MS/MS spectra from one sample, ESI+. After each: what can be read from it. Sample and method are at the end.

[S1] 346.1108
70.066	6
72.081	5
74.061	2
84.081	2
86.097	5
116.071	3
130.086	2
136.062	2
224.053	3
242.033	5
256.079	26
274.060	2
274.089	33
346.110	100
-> C12H21NNaO9+; most likely C12H21NO9 as [M+Na]+. No structure assigned. Estimated probability 0.95. Eluted at 195 s.
Peak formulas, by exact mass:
- m/z 346.110 precursor
- m/z 274.089 C9H17NNaO7+ loss of C3H4O2
- m/z 256.079 C9H15NNaO6+ loss of C3H6O3
- m/z 224.053 C8H11NNaO5+
- m/z 130.086 C6H12NO2+
- m/z 116.071 C5H10NO2+
- m/z 86.097 C5H12N+
- m/z 84.081 C5H10N+
- m/z 74.061 C3H8NO+
- m/z 72.081 C4H10N+
- m/z 70.066 C4H8N+

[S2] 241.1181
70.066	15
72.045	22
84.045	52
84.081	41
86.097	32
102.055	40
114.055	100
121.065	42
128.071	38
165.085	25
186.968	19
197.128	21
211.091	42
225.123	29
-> Composition C11H17N2O4+; not identified further. Estimated probability 0.97. Eluted at 196 s.
Peak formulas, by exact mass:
- m/z 197.128 C10H17N2O2+ loss of CO2
- m/z 128.071 C6H10NO2+
- m/z 121.065 C8H9O+
- m/z 114.055 C5H8NO2+
- m/z 102.055 C4H8NO2+
- m/z 86.097 C5H12N+
- m/z 84.081 C5H10N+
- m/z 84.045 C4H6NO+
- m/z 72.045 C3H6NO+
- m/z 70.066 C4H8N+

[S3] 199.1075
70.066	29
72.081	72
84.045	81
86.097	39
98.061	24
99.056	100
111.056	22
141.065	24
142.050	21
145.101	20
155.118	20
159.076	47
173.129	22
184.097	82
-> Composition C9H15N2O3+; not identified further. Estimated probability 0.99. Eluted at 197 s.
Peak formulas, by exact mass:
- m/z 159.076 C6H11N2O3+ loss of C3H4
- m/z 155.118 C8H15N2O+ loss of CO2
- m/z 142.050 C6H8NO3+ loss of C3H7N
- m/z 141.065 C6H9N2O2+ loss of C3H6O
- m/z 111.056 C5H7N2O+ loss of C4H8O2
- m/z 99.056 C4H7N2O+
- m/z 98.061 C5H8NO+
- m/z 86.097 C5H12N+
- m/z 84.045 C4H6NO+
- m/z 72.081 C4H10N+
- m/z 70.066 C4H8N+

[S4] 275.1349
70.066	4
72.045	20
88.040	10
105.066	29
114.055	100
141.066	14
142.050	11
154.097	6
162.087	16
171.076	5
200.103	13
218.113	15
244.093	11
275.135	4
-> C10H19N4O5+; most likely C10H18N4O5 as [M+H]+. No structure assigned. Estimated probability 0.99. Eluted at 199 s.
Peak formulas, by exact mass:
- m/z 275.135 precursor
- m/z 244.093 C9H14N3O5+ loss of CH5N
- m/z 218.113 C8H16N3O4+ loss of C2H3NO
- m/z 200.103 C8H14N3O3+ loss of C2H5NO2
- m/z 171.076 C7H11N2O3+
- m/z 162.087 C5H12N3O3+
- m/z 154.097 C7H12N3O+
- m/z 142.050 C6H8NO3+
- m/z 141.066 C6H9N2O2+
- m/z 114.055 C5H8NO2+
- m/z 105.066 C3H9N2O2+
- m/z 88.040 C3H6NO2+
- m/z 72.045 C3H6NO+
- m/z 70.066 C4H8N+

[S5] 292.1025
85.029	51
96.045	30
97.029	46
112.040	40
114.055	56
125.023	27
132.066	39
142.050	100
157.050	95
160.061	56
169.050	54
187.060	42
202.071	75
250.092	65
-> Composition C11H18NO8+; not identified further. Estimated probability 1.00. Eluted at 199 s.
Peak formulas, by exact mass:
- m/z 250.092 C9H16NO7+ loss of C2H2O
- m/z 202.071 C8H12NO5+ loss of C3H6O3
- m/z 187.060 C8H11O5+
- m/z 169.050 C8H9O4+
- m/z 160.061 C6H10NO4+
- m/z 157.050 C7H9O4+
- m/z 142.050 C6H8NO3+
- m/z 132.066 C5H10NO3+
- m/z 125.023 C6H5O3+
- m/z 114.055 C5H8NO2+
- m/z 112.040 C5H6NO2+
- m/z 97.029 C5H5O2+
- m/z 96.045 C5H6NO+
- m/z 85.029 C4H5O2+

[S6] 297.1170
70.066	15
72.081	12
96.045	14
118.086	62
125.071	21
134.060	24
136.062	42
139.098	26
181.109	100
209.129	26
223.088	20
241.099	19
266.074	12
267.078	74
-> C10H18N4NaO5+; most likely C10H18N4O5 as [M+Na]+. No structure assigned. Another ion of the same compound would help confirm this. Estimated probability 0.90. Eluted at 202 s.
Peak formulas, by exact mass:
- m/z 266.074 C9H13N3NaO5+ loss of CH5N
- m/z 181.109 C8H13N4O+
- m/z 139.098 C6H11N4+
- m/z 134.060 C8H8NO+
- m/z 125.071 C6H9N2O+
- m/z 118.086 C5H12NO2+
- m/z 96.045 C5H6NO+
- m/z 72.081 C4H10N+
- m/z 70.066 C4H8N+

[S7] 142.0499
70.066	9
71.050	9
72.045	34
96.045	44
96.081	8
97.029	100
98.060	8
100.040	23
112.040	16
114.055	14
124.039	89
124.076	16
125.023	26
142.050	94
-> Composition C6H8NO3+; not identified further. Estimated probability 0.98. Eluted at 203 s.
Peak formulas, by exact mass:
- m/z 142.050 precursor
- m/z 125.023 C6H5O3+ loss of NH3
- m/z 124.039 C6H6NO2+ loss of H2O
- m/z 114.055 C5H8NO2+ loss of CO
- m/z 112.040 C5H6NO2+ loss of CH2O
- m/z 100.040 C4H6NO2+ loss of C2H2O
- m/z 98.060 C5H8NO+ loss of CO2
- m/z 97.029 C5H5O2+ loss of CH3NO
- m/z 96.045 C5H6NO+ loss of CH2O2
- m/z 72.045 C3H6NO+ loss of C3H2O2
- m/z 71.050 C4H7O+ loss of C2HNO2
- m/z 70.066 C4H8N+ loss of C2O3

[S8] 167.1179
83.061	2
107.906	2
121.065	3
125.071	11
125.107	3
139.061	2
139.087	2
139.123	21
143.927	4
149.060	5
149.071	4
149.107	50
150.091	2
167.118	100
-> C9H15N2O+; most likely C9H14N2O as [M+H]+. No structure assigned. Estimated probability 0.84. Eluted at 205 s.
Peak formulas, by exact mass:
- m/z 167.118 precursor
- m/z 150.091 C9H12NO+ loss of NH3
- m/z 149.107 C9H13N2+ loss of H2O
- m/z 139.123 C8H15N2+ loss of CO
- m/z 139.087 C7H11N2O+ loss of C2H4
- m/z 125.107 C7H13N2+ loss of C2H2O
- m/z 125.071 C6H9N2O+ loss of C3H6
- m/z 121.065 C8H9O+ loss of CH6N2
- m/z 83.061 C4H7N2+ loss of C5H8O

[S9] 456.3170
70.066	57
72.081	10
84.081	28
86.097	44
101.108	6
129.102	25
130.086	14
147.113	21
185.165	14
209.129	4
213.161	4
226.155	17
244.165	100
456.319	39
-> Composition C22H42N5O5+; not identified further. Likely class: Polypeptides. Estimated probability 1.00. Eluted at 205 s.
Peak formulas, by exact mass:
- m/z 456.319 precursor
- m/z 244.165 C11H22N3O3+
- m/z 226.155 C11H20N3O2+
- m/z 213.161 C11H21N2O2+
- m/z 185.165 C10H21N2O+
- m/z 147.113 C6H15N2O2+
- m/z 130.086 C6H12NO2+
- m/z 129.102 C6H13N2O+
- m/z 101.108 C5H13N2+
- m/z 86.097 C5H12N+
- m/z 84.081 C5H10N+
- m/z 72.081 C4H10N+
- m/z 70.066 C4H8N+

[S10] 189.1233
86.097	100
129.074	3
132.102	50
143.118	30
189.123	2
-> C8H17N2O3+; most likely C8H16N2O3 as [M+H]+. No structure assigned. Likely class: Carboxylic acids and derivatives. Estimated probability 0.98. Eluted at 206 s.
Ranked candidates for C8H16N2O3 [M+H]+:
- Gly-Ile, CCC(C)C(NC(=O)CN)C(=O)O: 0.16
- Gly-Leu, CC(C)CC(NC(=O)CN)C(=O)O: 0.12
- something else: 0.72
Peak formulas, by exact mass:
- m/z 189.123 precursor
- m/z 143.118 C7H15N2O+ loss of CH2O2
- m/z 132.102 C6H14NO2+ loss of C2H3NO
- m/z 86.097 C5H12N+

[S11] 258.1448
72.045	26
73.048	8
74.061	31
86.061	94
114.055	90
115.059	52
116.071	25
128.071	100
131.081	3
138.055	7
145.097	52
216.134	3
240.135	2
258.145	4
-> C11H20N3O4+; most likely C11H19N3O4 as [M+H]+. No structure assigned. Likely class: Carboxylic acids and derivatives. Estimated probability 0.84. Eluted at 207 s.
Peak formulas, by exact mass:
- m/z 258.145 precursor
- m/z 145.097 C6H13N2O2+
- m/z 138.055 C7H8NO2+
- m/z 128.071 C6H10NO2+
- m/z 116.071 C5H10NO2+
- m/z 114.055 C5H8NO2+
- m/z 86.061 C4H8NO+
- m/z 74.061 C3H8NO+
- m/z 72.045 C3H6NO+

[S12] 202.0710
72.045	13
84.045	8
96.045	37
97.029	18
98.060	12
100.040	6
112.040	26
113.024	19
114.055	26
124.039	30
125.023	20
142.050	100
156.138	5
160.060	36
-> Composition C8H12NO5+; not identified further. Estimated probability 1.00. Eluted at 209 s.
Peak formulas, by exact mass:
- m/z 160.060 C6H10NO4+ loss of C2H2O
- m/z 142.050 C6H8NO3+ loss of C2H4O2
- m/z 125.023 C6H5O3+ loss of C2H7NO2
- m/z 124.039 C6H6NO2+ loss of C2H6O3
- m/z 114.055 C5H8NO2+ loss of C3H4O3
- m/z 113.024 C5H5O3+ loss of C3H7NO2
- m/z 112.040 C5H6NO2+ loss of C3H6O3
- m/z 100.040 C4H6NO2+
- m/z 98.060 C5H8NO+
- m/z 97.029 C5H5O2+
- m/z 96.045 C5H6NO+
- m/z 84.045 C4H6NO+
- m/z 72.045 C3H6NO+

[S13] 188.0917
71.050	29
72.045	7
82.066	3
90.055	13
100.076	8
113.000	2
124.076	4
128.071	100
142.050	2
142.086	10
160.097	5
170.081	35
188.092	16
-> C8H14NO4+; most likely C8H13NO4 as [M+H]+. No structure assigned. Estimated probability 0.75. Eluted at 209 s.
Peak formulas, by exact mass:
- m/z 188.092 precursor
- m/z 170.081 C8H12NO3+ loss of H2O
- m/z 160.097 C7H14NO3+ loss of CO
- m/z 142.086 C7H12NO2+ loss of CH2O2
- m/z 128.071 C6H10NO2+ loss of C2H4O2
- m/z 124.076 C7H10NO+ loss of CH2O2 + H2O
- m/z 100.076 C5H10NO+ loss of C3H4O3
- m/z 90.055 C3H8NO2+ loss of C5H6O2
- m/z 72.045 C3H6NO+
- m/z 71.050 C4H7O+

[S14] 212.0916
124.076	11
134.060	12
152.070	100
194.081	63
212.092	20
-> C10H14NO4+; most likely C10H13NO4 as [M+H]+. No structure assigned. Estimated probability 0.89. Eluted at 210 s.
Peak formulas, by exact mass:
- m/z 212.092 precursor
- m/z 194.081 C10H12NO3+ loss of H2O
- m/z 152.070 C8H10NO2+ loss of C2H4O2
- m/z 134.060 C8H8NO+ loss of C2H6O3
- m/z 124.076 C7H10NO+ loss of C3H4O3

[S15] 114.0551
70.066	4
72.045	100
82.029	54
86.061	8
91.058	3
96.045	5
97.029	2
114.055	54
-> Composition C5H8NO2+; not identified further. Possibly formed in the source. Estimated probability 0.97. Eluted at 211 s.
Peak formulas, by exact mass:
- m/z 114.055 precursor
- m/z 96.045 C5H6NO+ loss of H2O
- m/z 86.061 C4H8NO+ loss of CO
- m/z 82.029 C4H4NO+ loss of CH4O
- m/z 72.045 C3H6NO+ loss of C2H2O

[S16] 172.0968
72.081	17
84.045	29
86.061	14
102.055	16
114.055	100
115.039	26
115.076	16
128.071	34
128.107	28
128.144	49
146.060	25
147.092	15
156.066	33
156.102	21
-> Composition C8H14NO3+; not identified further. Estimated probability 0.98. Eluted at 212 s.
Peak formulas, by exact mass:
- m/z 156.066 C7H10NO3+ loss of CH4
- m/z 128.107 C7H14NO+ loss of CO2
- m/z 128.071 C6H10NO2+ loss of C2H4O
- m/z 115.076 C6H11O2+ loss of C2H3NO
- m/z 115.039 C5H7O3+ loss of C3H7N
- m/z 114.055 C5H8NO2+ loss of C3H6O
- m/z 102.055 C4H8NO2+ loss of C4H6O
- m/z 86.061 C4H8NO+ loss of C4H6O2
- m/z 84.045 C4H6NO+ loss of C4H8O2
- m/z 72.081 C4H10N+

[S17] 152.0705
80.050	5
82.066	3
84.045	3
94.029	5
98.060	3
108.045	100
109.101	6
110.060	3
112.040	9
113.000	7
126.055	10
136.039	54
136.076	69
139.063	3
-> Composition C8H10NO2+; not identified further. Estimated probability 0.98. Eluted at 213 s.
Peak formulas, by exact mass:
- m/z 136.039 C7H6NO2+ loss of CH4
- m/z 126.055 C6H8NO2+ loss of C2H2
- m/z 112.040 C5H6NO2+ loss of C3H4
- m/z 108.045 C6H6NO+ loss of C2H4O
- m/z 94.029 C5H4NO+ loss of C3H6O
- m/z 80.050 C5H6N+ loss of C3H4O2

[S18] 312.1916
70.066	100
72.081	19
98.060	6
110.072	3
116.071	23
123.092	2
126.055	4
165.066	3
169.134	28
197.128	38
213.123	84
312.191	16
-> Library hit: Val-pro-pro; C15H25N3O4; [M+H]+; CC(C)C(N)C(=O)N1CCCC1C(=O)N1CCCC1C(=O)O. (Organic Polymers / Polypeptides). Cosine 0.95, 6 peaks. Eluted at 216 s.
Peak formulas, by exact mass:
- m/z 312.191 precursor
- m/z 213.123 C10H17N2O3+ loss of C5H9NO
- m/z 197.128 C10H17N2O2+
- m/z 169.134 C9H17N2O+
- m/z 116.071 C5H10NO2+
- m/z 72.081 C4H10N+ valine immonium
- m/z 70.066 C4H8N+ pyrrolinium (proline/pyrrolidine immonium)

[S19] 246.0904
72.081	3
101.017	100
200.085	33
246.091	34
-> C9H16N3O3S+; most likely C9H15N3O3S as [M+H]+. No structure assigned. Likely class: Carboxylic acids and derivatives. Estimated probability 0.84. Eluted at 216 s.
Ranked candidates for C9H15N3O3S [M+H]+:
- CC(C)C(NC(=O)C1CSC(N)=N1)C(=O)O (in silico): 0.21
- something else: 0.79
Peak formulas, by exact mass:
- m/z 246.091 precursor
- m/z 200.085 C8H14N3OS+ loss of CH2O2
- m/z 101.017 C3H5N2S+

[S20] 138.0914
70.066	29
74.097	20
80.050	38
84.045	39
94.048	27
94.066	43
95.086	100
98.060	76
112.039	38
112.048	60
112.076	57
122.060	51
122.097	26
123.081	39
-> Composition C8H12NO+; not identified further. Estimated probability 0.96. Eluted at 217 s.
Peak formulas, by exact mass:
- m/z 122.060 C7H8NO+ loss of CH4
- m/z 112.076 C6H10NO+ loss of C2H2
- m/z 98.060 C5H8NO+ loss of C3H4
- m/z 95.086 C7H11+ loss of HNCO
- m/z 94.066 C6H8N+ loss of C2H4O
- m/z 84.045 C4H6NO+ loss of C4H6
- m/z 80.050 C5H6N+ loss of C3H6O
- m/z 70.066 C4H8N+ loss of C4H4O

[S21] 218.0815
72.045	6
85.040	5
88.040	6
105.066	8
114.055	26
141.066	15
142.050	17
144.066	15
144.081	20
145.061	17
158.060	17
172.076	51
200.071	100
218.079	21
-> C12H12NO3+; most likely C12H11NO3 as [M+H]+. No structure assigned. Estimated probability 0.83. Eluted at 219 s.
Peak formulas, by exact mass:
- m/z 218.079 precursor
- m/z 200.071 C12H10NO2+ loss of H2O
- m/z 172.076 C11H10NO+ loss of CH2O2
- m/z 158.060 C10H8NO+ loss of C2H4O2
- m/z 144.081 C10H10N+ loss of C2H2O3
- m/z 142.050 C6H8NO3+ loss of C6H4
- m/z 114.055 C5H8NO2+
- m/z 88.040 C3H6NO2+
- m/z 72.045 C3H6NO+

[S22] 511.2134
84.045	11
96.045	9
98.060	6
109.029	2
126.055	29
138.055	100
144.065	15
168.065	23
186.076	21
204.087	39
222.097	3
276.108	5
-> Composition C20H35N2O13+; not identified further. Likely class: Organooxygen compounds. Estimated probability 1.00. Eluted at 220 s.
Peak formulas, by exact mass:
- m/z 276.108 C11H18NO7+
- m/z 204.087 C8H14NO5+
- m/z 186.076 C8H12NO4+
- m/z 168.065 C8H10NO3+
- m/z 144.065 C6H10NO3+
- m/z 138.055 C7H8NO2+
- m/z 126.055 C6H8NO2+
- m/z 98.060 C5H8NO+
- m/z 96.045 C5H6NO+
- m/z 84.045 C4H6NO+

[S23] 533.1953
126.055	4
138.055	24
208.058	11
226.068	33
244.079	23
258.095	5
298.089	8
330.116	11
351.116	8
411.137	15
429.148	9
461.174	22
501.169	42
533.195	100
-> C20H34N2NaO13+; most likely C20H34N2O13 as [M+Na]+. No structure assigned. Likely class: Organooxygen compounds. Estimated probability 0.99. Eluted at 221 s.
Ranked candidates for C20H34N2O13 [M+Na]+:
- COC1OC(CO)C(OC2OC(CO)C(O)C(O)C2NC(C)=O)C(OC(C)C(=O)O)C1NC(C)=O (in silico): 0.18
- something else: 0.82
Peak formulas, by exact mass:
- m/z 533.195 precursor
- m/z 501.169 C19H30N2NaO12+ loss of CH4O
- m/z 461.174 C17H30N2NaO11+ loss of C3H4O2
- m/z 429.148 C16H26N2NaO10+
- m/z 411.137 C16H24N2NaO9+
- m/z 351.116 C14H20N2NaO7+
- m/z 330.116 C12H21NNaO8+
- m/z 298.089 C11H17NNaO7+
- m/z 258.095 C9H17NNaO6+
- m/z 244.079 C8H15NNaO6+
- m/z 226.068 C8H13NNaO5+
- m/z 208.058 C8H11NNaO4+
- m/z 138.055 C7H8NO2+
- m/z 126.055 C6H8NO2+

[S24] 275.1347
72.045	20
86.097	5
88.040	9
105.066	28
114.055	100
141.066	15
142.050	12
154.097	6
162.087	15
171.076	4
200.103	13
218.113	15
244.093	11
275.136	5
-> C10H19N4O5+; most likely C10H18N4O5 as [M+H]+. No structure assigned. Estimated probability 0.99. Eluted at 223 s.
Peak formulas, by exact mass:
- m/z 275.136 precursor
- m/z 244.093 C9H14N3O5+ loss of CH5N
- m/z 218.113 C8H16N3O4+ loss of C2H3NO
- m/z 200.103 C8H14N3O3+ loss of C2H5NO2
- m/z 171.076 C7H11N2O3+
- m/z 162.087 C5H12N3O3+
- m/z 154.097 C7H12N3O+
- m/z 142.050 C6H8NO3+
- m/z 141.066 C6H9N2O2+
- m/z 114.055 C5H8NO2+
- m/z 105.066 C3H9N2O2+
- m/z 88.040 C3H6NO2+
- m/z 86.097 C5H12N+
- m/z 72.045 C3H6NO+

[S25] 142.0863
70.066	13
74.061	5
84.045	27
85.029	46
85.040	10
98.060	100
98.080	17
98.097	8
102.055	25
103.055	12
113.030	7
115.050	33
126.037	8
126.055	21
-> Composition C7H12NO2+; not identified further. Estimated probability 0.94. Eluted at 224 s.
Peak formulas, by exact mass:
- m/z 126.055 C6H8NO2+ loss of CH4
- m/z 102.055 C4H8NO2+ loss of C3H4
- m/z 98.097 C6H12N+ loss of CO2
- m/z 98.060 C5H8NO+ loss of C2H4O
- m/z 85.029 C4H5O2+ loss of C3H7N
- m/z 84.045 C4H6NO+ loss of C3H6O
- m/z 74.061 C3H8NO+ loss of C4H4O
- m/z 70.066 C4H8N+ loss of C3H4O2

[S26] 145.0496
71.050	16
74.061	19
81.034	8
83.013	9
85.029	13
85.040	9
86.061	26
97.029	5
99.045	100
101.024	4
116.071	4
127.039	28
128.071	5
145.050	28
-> Composition C6H9O4+; not identified further. Estimated probability 1.00. Eluted at 225 s.
Peak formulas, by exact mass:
- m/z 145.050 precursor
- m/z 127.039 C6H7O3+ loss of H2O
- m/z 99.045 C5H7O2+ loss of CH2O2
- m/z 97.029 C5H5O2+ loss of CH4O2
- m/z 85.029 C4H5O2+ loss of C2H4O2
- m/z 83.013 C4H3O2+ loss of C2H6O2
- m/z 81.034 C5H5O+ loss of CH2O2 + H2O
- m/z 71.050 C4H7O+ loss of C2H2O3

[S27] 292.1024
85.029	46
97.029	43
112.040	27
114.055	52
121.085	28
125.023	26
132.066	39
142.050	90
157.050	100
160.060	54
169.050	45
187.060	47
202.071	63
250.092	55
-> Composition C11H18NO8+; not identified further. Estimated probability 1.00. Eluted at 226 s.
Peak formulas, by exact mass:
- m/z 250.092 C9H16NO7+ loss of C2H2O
- m/z 202.071 C8H12NO5+ loss of C3H6O3
- m/z 187.060 C8H11O5+
- m/z 169.050 C8H9O4+
- m/z 160.060 C6H10NO4+
- m/z 157.050 C7H9O4+
- m/z 142.050 C6H8NO3+
- m/z 132.066 C5H10NO3+
- m/z 125.023 C6H5O3+
- m/z 114.055 C5H8NO2+
- m/z 112.040 C5H6NO2+
- m/z 97.029 C5H5O2+
- m/z 85.029 C4H5O2+

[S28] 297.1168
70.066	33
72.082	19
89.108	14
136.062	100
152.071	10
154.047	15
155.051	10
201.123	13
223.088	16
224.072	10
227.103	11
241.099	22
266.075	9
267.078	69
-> C10H18N4NaO5+; most likely C10H18N4O5 as [M+Na]+. No structure assigned. Another ion of the same compound would help confirm this. Estimated probability 0.91. Eluted at 227 s.
Peak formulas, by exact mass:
- m/z 266.075 C9H13N3NaO5+ loss of CH5N
- m/z 227.103 C10H15N2O4+ loss of H3N2NaO
- m/z 154.047 C5H9NNaO3+
- m/z 152.071 C8H10NO2+
- m/z 89.108 C4H13N2+
- m/z 72.082 C4H10N+
- m/z 70.066 C4H8N+

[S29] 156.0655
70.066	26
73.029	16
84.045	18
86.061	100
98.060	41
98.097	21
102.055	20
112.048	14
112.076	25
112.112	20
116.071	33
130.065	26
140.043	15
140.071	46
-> Composition C7H10NO3+; not identified further. Estimated probability 1.00. Eluted at 236 s.
Peak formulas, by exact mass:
- m/z 112.076 C6H10NO+ loss of CO2
- m/z 102.055 C4H8NO2+ loss of C3H2O
- m/z 98.060 C5H8NO+ loss of C2H2O2
- m/z 86.061 C4H8NO+ loss of C3H2O2
- m/z 84.045 C4H6NO+ loss of C3H4O2
- m/z 73.029 C3H5O2+ loss of C4H5NO
- m/z 70.066 C4H8N+ loss of C3H2O3

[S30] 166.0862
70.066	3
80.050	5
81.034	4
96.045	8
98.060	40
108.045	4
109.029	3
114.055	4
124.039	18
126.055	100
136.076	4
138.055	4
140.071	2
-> Composition C9H12NO2+; not identified further. Estimated probability 0.99. Eluted at 237 s.
Peak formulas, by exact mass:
- m/z 126.055 C6H8NO2+ loss of C3H4
- m/z 124.039 C6H6NO2+ loss of C3H6
- m/z 108.045 C6H6NO+ loss of C3H6O
- m/z 98.060 C5H8NO+ loss of C4H4O
- m/z 96.045 C5H6NO+ loss of C4H6O
- m/z 81.034 C5H5O+ loss of C4H7NO
- m/z 80.050 C5H6N+ loss of C4H6O2

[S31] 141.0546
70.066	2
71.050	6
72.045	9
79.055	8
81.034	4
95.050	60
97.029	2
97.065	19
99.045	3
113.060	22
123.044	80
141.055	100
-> C7H9O3+; most likely C7H8O3 as [M+H]+. No structure assigned. Estimated probability 0.96. Eluted at 237 s.
Peak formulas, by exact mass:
- m/z 141.055 precursor
- m/z 123.044 C7H7O2+ loss of H2O
- m/z 113.060 C6H9O2+ loss of CO
- m/z 97.065 C6H9O+ loss of CO2
- m/z 95.050 C6H7O+ loss of CH2O2
- m/z 81.034 C5H5O+ loss of C2H4O2
- m/z 79.055 C6H7+ loss of CH2O3
- m/z 71.050 C4H7O+ loss of C3H2O2

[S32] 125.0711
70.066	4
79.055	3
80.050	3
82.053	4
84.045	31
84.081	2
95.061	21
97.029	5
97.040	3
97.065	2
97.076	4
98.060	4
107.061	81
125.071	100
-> Composition C6H9N2O+; not identified further. Estimated probability 0.98. Eluted at 239 s.
Peak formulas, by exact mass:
- m/z 125.071 precursor
- m/z 107.061 C6H7N2+ loss of H2O
- m/z 98.060 C5H8NO+ loss of HCN
- m/z 97.076 C5H9N2+ loss of CO
- m/z 95.061 C5H7N2+ loss of CH2O
- m/z 84.045 C4H6NO+ loss of C2H3N
- m/z 80.050 C5H6N+ loss of CH3NO
- m/z 70.066 C4H8N+ loss of C2HNO

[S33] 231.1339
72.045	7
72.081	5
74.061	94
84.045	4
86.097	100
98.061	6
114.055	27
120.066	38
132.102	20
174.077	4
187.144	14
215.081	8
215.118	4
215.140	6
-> Composition C10H19N2O4+; not identified further. Likely class: Carboxylic acids and derivatives. Estimated probability 0.99. Eluted at 244 s.
Peak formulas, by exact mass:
- m/z 187.144 C9H19N2O2+ loss of CO2
- m/z 174.077 C7H12NO4+ loss of C3H7N
- m/z 132.102 C6H14NO2+ loss of C4H5NO2
- m/z 120.066 C4H10NO3+
- m/z 114.055 C5H8NO2+
- m/z 98.061 C5H8NO+
- m/z 86.097 C5H12N+
- m/z 74.061 C3H8NO+
- m/z 72.081 C4H10N+
- m/z 72.045 C3H6NO+

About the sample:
Acquired on: Q Exactive
Study design: Streptomyces sp. 11-1-2, a potato scab pathogen, was cultured on two nutrient-rich agar media to profile its specialized metabolites, including the phytotoxins nigericin and geldanamycin. Extracts from strain cultures were compared with medium-only controls.
This injection: medium: modified maltose-yeast extract-malt extract agar; run type: medium control
Title: Metabolomics of plant pathogen Streptomyces sp. 11-1-2
Tags: Streptomyces, Phytotoxin, Plant pathogen, metabolomics
